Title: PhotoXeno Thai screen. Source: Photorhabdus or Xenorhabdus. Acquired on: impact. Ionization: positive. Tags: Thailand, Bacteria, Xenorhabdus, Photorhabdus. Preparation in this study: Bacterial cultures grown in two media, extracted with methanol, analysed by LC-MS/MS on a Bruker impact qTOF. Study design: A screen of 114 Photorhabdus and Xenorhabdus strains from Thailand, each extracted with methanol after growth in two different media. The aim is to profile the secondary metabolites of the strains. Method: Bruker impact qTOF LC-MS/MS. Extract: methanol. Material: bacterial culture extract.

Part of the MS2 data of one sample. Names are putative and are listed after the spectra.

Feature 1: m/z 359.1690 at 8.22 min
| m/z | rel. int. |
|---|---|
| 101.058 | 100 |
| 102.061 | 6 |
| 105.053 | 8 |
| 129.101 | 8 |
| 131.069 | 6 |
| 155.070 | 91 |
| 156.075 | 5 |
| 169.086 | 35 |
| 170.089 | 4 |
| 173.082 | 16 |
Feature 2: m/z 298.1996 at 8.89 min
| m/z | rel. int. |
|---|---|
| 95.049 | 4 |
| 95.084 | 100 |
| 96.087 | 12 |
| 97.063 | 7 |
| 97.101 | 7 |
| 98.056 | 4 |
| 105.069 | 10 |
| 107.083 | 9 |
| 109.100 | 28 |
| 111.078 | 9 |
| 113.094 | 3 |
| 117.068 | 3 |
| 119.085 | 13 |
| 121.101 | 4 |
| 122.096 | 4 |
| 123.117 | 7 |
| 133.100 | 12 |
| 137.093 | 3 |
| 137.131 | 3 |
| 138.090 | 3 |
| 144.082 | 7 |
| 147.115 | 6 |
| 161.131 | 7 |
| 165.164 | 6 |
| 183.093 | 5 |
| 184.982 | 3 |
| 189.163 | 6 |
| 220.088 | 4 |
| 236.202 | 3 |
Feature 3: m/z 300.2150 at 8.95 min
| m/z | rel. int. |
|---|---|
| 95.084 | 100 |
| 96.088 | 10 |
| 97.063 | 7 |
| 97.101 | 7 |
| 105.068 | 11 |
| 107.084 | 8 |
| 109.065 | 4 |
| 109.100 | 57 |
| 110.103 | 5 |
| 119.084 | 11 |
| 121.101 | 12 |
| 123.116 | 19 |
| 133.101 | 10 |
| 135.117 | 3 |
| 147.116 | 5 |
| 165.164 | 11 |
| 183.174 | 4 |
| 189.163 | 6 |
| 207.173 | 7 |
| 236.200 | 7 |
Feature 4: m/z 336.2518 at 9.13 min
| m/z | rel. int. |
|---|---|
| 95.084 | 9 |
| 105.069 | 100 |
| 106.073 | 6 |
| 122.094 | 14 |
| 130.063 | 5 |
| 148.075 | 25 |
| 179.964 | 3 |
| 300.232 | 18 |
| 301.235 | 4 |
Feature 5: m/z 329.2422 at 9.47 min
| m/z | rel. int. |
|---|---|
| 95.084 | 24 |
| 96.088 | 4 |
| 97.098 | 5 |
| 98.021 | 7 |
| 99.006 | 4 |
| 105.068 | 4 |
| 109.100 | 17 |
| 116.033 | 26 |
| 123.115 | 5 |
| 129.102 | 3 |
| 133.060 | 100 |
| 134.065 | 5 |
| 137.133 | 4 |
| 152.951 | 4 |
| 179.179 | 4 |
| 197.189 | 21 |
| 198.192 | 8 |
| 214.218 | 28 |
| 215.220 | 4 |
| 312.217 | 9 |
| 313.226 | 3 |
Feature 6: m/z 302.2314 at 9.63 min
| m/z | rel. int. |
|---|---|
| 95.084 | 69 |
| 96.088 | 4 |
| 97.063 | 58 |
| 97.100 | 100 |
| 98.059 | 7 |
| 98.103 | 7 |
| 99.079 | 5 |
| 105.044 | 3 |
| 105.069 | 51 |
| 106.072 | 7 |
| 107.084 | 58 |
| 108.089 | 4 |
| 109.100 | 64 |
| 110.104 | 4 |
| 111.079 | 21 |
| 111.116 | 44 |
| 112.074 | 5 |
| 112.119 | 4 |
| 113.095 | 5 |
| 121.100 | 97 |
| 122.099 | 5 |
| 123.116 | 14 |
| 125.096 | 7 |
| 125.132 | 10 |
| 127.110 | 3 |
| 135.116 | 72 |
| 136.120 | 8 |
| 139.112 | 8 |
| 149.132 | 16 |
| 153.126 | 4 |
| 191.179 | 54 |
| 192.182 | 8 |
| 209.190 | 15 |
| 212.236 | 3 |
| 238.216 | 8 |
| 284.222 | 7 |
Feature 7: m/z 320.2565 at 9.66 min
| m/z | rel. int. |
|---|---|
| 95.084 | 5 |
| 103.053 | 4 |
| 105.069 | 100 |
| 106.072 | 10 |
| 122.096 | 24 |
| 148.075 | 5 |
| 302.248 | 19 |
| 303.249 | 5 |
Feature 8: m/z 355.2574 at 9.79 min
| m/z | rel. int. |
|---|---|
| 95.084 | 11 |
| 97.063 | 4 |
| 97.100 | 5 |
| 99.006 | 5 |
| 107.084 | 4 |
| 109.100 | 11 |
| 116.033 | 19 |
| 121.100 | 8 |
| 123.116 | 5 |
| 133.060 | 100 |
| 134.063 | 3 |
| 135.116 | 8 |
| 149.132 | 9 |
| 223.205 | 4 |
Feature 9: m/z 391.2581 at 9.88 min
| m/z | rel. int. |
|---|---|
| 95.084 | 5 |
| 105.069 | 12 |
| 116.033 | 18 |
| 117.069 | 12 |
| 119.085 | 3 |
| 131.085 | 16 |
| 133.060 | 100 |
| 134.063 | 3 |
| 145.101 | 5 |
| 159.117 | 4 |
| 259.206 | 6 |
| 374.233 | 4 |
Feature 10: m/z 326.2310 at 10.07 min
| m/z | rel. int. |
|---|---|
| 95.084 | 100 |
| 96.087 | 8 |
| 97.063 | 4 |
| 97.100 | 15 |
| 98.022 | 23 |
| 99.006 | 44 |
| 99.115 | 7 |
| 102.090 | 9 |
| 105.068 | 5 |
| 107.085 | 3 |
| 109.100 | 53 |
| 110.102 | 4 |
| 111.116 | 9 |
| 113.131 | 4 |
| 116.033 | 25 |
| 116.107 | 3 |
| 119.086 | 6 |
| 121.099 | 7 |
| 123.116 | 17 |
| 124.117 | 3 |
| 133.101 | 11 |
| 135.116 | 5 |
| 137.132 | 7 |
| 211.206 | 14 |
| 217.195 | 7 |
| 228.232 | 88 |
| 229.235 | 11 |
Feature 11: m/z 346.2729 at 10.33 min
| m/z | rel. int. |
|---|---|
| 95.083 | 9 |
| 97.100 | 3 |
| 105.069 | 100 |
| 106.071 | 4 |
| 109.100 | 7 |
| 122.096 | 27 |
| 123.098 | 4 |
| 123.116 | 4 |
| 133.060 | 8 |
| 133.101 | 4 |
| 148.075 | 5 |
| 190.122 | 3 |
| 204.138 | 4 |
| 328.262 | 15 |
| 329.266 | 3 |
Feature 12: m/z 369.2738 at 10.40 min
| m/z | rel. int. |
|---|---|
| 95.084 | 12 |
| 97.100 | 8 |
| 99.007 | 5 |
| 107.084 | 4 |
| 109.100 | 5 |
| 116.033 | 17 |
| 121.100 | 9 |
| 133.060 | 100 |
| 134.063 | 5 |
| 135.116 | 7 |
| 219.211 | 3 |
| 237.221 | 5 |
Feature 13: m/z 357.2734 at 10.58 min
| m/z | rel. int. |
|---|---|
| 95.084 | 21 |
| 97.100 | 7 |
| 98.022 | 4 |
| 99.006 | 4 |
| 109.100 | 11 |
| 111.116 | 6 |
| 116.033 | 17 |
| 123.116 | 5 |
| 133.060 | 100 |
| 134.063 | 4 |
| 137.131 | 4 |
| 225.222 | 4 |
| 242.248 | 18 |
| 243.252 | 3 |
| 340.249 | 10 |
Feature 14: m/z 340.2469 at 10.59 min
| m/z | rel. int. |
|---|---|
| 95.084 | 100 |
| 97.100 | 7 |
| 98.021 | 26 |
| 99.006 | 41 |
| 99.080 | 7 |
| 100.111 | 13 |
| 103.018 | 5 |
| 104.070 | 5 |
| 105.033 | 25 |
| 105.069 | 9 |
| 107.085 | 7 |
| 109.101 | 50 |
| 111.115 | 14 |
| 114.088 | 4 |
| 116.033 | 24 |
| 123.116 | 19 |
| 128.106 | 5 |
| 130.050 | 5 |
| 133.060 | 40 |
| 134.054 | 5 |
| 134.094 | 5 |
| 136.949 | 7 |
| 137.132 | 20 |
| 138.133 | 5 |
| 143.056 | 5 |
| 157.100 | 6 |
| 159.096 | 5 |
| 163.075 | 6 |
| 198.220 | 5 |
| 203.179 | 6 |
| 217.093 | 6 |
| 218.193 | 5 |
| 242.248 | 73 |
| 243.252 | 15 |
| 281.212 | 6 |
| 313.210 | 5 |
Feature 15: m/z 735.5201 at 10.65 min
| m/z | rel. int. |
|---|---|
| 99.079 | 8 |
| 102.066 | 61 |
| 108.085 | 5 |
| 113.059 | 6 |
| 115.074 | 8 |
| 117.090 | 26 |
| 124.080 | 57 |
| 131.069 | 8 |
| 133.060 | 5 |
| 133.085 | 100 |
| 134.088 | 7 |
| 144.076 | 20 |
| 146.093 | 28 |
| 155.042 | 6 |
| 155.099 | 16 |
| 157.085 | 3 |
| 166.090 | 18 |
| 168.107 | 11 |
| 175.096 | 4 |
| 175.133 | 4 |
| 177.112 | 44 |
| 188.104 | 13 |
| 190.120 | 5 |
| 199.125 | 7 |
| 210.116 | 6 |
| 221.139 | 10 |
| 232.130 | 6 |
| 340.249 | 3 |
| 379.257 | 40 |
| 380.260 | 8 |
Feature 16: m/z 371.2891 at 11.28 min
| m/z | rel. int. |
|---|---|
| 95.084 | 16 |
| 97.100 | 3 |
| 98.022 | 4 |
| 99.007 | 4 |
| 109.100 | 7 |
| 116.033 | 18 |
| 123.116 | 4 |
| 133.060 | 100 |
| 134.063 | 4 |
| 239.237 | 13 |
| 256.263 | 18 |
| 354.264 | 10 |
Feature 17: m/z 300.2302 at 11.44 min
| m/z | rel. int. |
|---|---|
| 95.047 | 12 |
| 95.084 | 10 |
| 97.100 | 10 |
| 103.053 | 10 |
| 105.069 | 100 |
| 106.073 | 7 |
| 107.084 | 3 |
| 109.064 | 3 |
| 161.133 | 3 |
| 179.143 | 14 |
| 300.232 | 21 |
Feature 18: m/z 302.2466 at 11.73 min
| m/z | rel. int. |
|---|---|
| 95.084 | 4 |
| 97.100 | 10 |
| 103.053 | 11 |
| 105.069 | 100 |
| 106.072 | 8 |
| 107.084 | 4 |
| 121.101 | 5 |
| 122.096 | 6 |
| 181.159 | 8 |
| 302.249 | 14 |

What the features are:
1 (359.1690): C17H27O8+; most likely C17H26O8 as [M+H]+. No structure assigned. Another ion of the same compound would help confirm this.
Peak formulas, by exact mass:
155.070: C8H11O3+
131.069: C6H11O3+
105.053: C4H9O3+
101.058: C5H9O2+
2 (298.1996): Ion formula C16H28NO4+; adduct and structure open.
Peak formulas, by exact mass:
189.163: C14H21+
161.131: C12H17+
147.115: C11H15+
133.100: C10H13+
119.085: C9H11+
109.100: C8H13+
105.069: C8H9+
97.101: C7H13+
97.063: C6H9O+
95.084: C7H11+
3 (300.2150): Ion formula C16H30NO4+; adduct and structure open.
Peak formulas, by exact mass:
236.200: C15H26NO+ loss of CH2O2 + H2O
207.173: C14H23O+ loss of C2H7NO3
189.163: C14H21+
147.116: C11H15+
123.116: C9H15+
121.101: C9H13+
119.084: C9H11+
109.100: C8H13+
107.084: C8H11+
97.101: C7H13+
97.063: C6H9O+
95.084: C7H11+
4 (336.2518): C20H34NO3+; most likely C20H33NO3 as [M+H]+. No structure assigned.
Peak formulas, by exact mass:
148.075: C9H10NO+
130.063: C9H8N+
122.094: C8H12N+
105.069: C8H9+
95.084: C7H11+
5 (329.2422): C17H33N2O4+; most likely C17H32N2O4 as [M+H]+. No structure assigned.
Peak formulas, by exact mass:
179.179: C13H23+
133.060: C4H9N2O3+
123.115: C9H15+
116.033: C4H6NO3+
109.100: C8H13+
105.068: C8H9+
99.006: C4H3O3+
95.084: C7H11+
6 (302.2314): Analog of FA 14:1 amide of glycine; mass difference +18.0106, +H2O. 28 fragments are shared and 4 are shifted. That gives C16H32NO4+. Most simply water added: a hydrated form, or a less dehydrated ion of the same compound, position undetermined. Treat the relationship as a lead only.
Peak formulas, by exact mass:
153.126: C10H17O+
149.132: C11H17+
135.116: C10H15+
127.110: C8H15O+
125.096: C8H13O+
123.116: C9H15+
121.100: C9H13+
113.095: C7H13O+
112.074: C6H10NO+
111.116: C8H15+
111.079: C7H11O+
109.100: C8H13+
107.084: C8H11+
105.069: C8H9+
99.079: C6H11O+
97.100: C7H13+
97.063: C6H9O+
95.084: C7H11+
7 (320.2565): C20H34NO2+; most likely C20H33NO2 as [M+H]+. No structure assigned. Likely class: Fatty Acyls.
Peak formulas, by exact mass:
148.075: C9H10NO+
122.096: C8H12N+
105.069: C8H9+
95.084: C7H11+
8 (355.2574): C19H35N2O4+; most likely C19H34N2O4 as [M+H]+. No structure assigned. Likely class: Carboxylic acids and derivatives.
Peak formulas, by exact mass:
149.132: C11H17+
135.116: C10H15+
133.060: C4H9N2O3+
123.116: C9H15+
121.100: C9H13+
116.033: C4H6NO3+
109.100: C8H13+
99.006: C4H3O3+
97.100: C7H13+
97.063: C6H9O+
95.084: C7H11+
9 (391.2581): Tentative composition C22H35N2O4+. Another ion of the same compound would help confirm this.
Peak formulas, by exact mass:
145.101: C11H13+
133.060: C4H9N2O3+
131.085: C10H11+
117.069: C9H9+
116.033: C4H6NO3+
105.069: C8H9+
95.084: C7H11+
10 (326.2310): C18H32NO4+; most likely C18H31NO4 as [M+H]+. No structure assigned.
Structure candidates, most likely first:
CCCCCCCCCCCCCC(=O)NC(=O)C=CC(=O)O as [M+H]+ (in silico): 0.08
N-Myristoyl Aspartic acid, CCCCCCCCCCCCCC(=O)NC(CC(=O)O)C(=O)O as [M+H-H2O]+: 0.03
something else: 0.89
Peak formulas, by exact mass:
137.132: C10H17+
135.116: C10H15+
133.101: C10H13+
123.116: C9H15+
121.099: C9H13+
116.033: C4H6NO3+
111.116: C8H15+
109.100: C8H13+
105.068: C8H9+
102.090: C5H12NO+
99.115: C7H15+
99.006: C4H3O3+
98.022: C4H4NO2+
97.100: C7H13+
95.084: C7H11+
11 (346.2729): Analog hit: 3-hydroxylauroyl phenethylamine | CCCCCCCCCC(O)CC(=O)NCCc1ccccc1 | [M+H]+ | delta +26.0157 | +C2H2. (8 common, 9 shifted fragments) Likely C22H35NO2, observed as [M+H]+. The formula is firmer than the structure.
Peak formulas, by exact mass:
328.262: C22H34NO+ loss of H2O
190.122: C12H16NO+
148.075: C9H10NO+
123.116: C9H15+
122.096: C8H12N+
109.100: C8H13+
105.069: C8H9+
97.100: C7H13+
12 (369.2738): C20H37N2O4+; most likely C20H36N2O4 as [M+H]+. No structure assigned.
Peak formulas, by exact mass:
135.116: C10H15+
133.060: C4H9N2O3+
121.100: C9H13+
116.033: C4H6NO3+
109.100: C8H13+
107.084: C8H11+
99.007: C4H3O3+
97.100: C7H13+
95.084: C7H11+
13 (357.2734): C19H37N2O4+; most likely C19H36N2O4 as [M+H]+. No structure assigned.
Peak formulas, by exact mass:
137.131: C10H17+
133.060: C4H9N2O3+
123.116: C9H15+
116.033: C4H6NO3+
111.116: C8H15+
109.100: C8H13+
98.022: C4H4NO2+
97.100: C7H13+
95.084: C7H11+
14 (340.2469): Ion formula C19H34NO4+; adduct and structure open.
Peak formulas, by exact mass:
198.220: C13H28N+
157.100: C12H13+
137.132: C10H17+
134.094: C9H12N+
130.050: C5H8NO3+
128.106: C7H14NO+
123.116: C9H15+
116.033: C4H6NO3+
111.115: C8H15+
107.085: C8H11+
105.069: C8H9+
105.033: C7H5O+
104.070: C4H10NO2+
100.111: C6H14N+
99.080: C6H11O+
99.006: C4H3O3+
97.100: C7H13+
95.084: C7H11+
15 (735.5201): C38H72N4NaO8+; most likely C19H36N2O4 as [2M+Na]+. No structure assigned. Another ion of the same compound would help confirm this.
Peak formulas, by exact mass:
188.104: C10H15NNaO+
155.042: C4H8N2NaO3+
146.093: C8H13NNa+
133.060: C4H9N2O3+
131.069: C6H11O3+
117.090: C6H13O2+
115.074: C6H11O2+
113.059: C6H9O2+
99.079: C6H11O+
16 (371.2891): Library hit: CCCCCCCCCCCCCCCC(=O)NC(CC(N)=O)C(=O)O; C20H38N2O4; [M+H]+. Chain isomers are possible.
Peak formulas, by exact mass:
133.060: C4H9N2O3+
123.116: C9H15+
116.033: C4H6NO3+
109.100: C8H13+
99.007: C4H3O3+
98.022: C4H4NO2+
97.100: C7H13+
95.084: C7H11+
17 (300.2302): Ion formula C20H30NO+; adduct and structure open.
Peak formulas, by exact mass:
300.232: precursor
105.069: C8H9+
103.053: C8H7+
97.100: C7H13+
95.084: C7H11+
18 (302.2466): Ion formula C20H32NO+; adduct and structure open.
Peak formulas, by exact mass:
122.096: C8H12N+
105.069: C8H9+
103.053: C8H7+
97.100: C7H13+
